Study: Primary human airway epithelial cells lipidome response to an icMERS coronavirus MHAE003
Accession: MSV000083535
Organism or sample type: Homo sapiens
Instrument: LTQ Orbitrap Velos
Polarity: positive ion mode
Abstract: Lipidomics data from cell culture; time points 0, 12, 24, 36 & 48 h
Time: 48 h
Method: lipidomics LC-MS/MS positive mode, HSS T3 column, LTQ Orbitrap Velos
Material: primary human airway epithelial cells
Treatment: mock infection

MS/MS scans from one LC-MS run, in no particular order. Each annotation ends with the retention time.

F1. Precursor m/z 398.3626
strong (>30%): 270.3156 [C18H40N+] 111.0441 [C6H7O2+] 355.3764 338.3414 [C22H44NO+]
medium (5-30%): 380.3535 [C24H46NO2+] 282.3153 [C19H40N+] 99.0804 [C6H11O+] 356.3792 354.3730 [C23H48NO+] 352.3574 [C23H46NO+] 369.3919
weak (<5%): 341.2473
F2. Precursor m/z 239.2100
strong (>30%): 239.2117 [C14H27N2O+ precursor] 182.1538 [C11H20NO+]
medium (5-30%): 222.1851 [C14H24NO+] 196.1694 [C12H22NO+] 221.2012 [C14H25N2+] 124.1120 [C8H14N+] 164.1434 [C11H18N+] 139.1116 [C9H15O+] 138.1276 [C9H16N+]
weak (<5%): 98.0965 [C6H12N+] 125.0960 [C8H13O+] 126.1276 [C8H16N+] 178.1590 [C12H20N+] 139.1229 [C8H15N2+] 127.1309 140.1263 156.1380 [C9H18NO+]
F3. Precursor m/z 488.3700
strong (>30%): 251.1637 [C15H23O3+] 233.1533 [C15H21O2+] 205.1583 [C14H21O+]
medium (5-30%): 345.2059 [C21H29O4+] 209.1534 [C13H21O2+] 195.1378 [C12H19O2+] 135.0801 [C9H11O+] 191.1427 [C13H19O+] 163.1477 [C12H19+] 215.1427 [C15H19O+] 471.3478 [C30H47O4+] 149.1318 [C11H17+] 453.3356 [C30H45O3+] 187.1465 167.0685 181.0859 [C10H13O3+] 165.1635 [C12H21+] 177.0908 [C11H13O2+]
F4. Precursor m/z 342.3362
strong (>30%): 342.3362 [C21H44NO2+ precursor] 314.3415 [C20H44NO+]
medium (5-30%): 324.3259 [C21H42NO+]
F5. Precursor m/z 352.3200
strong (>30%): 242.2841 [C16H36N+] 111.0441 [C6H7O2+] 352.3225 [C22H42NO2+ precursor]

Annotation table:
F1 (398.3626): Ion C24H48NO3+, likely [M+H]+ of C24H47NO3; structure open. (p = 0.94). It comes off at 2011 s.
Possible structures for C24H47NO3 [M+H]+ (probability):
6-(octadecylamino)-6-oxohexanoic acid, CCCCCCCCCCCCCCCCCCNC(=O)CCCCC(=O)O (0.18)
CCCCCCCCCCCCCCCCCCNC(CCC(C)=O)C(=O)O (in silico) (0.03)
other (0.79)
F2 (239.2100): Ion formula C14H27N2O+; adduct and structure open. (p = 0.95). It comes off at 1959 s.
F3 (488.3700): Ion C30H50NO4+, likely [M+NH4]+ of C30H46O4; structure open. It comes off at 1983 s.
F4 (342.3362): Ion C21H44NO2+, likely [M+H]+ of C21H43NO2; structure open. It comes off at 1997 s.
F5 (352.3200): Ion formula C22H42NO2+; adduct and structure open. It comes off at 1965 s.
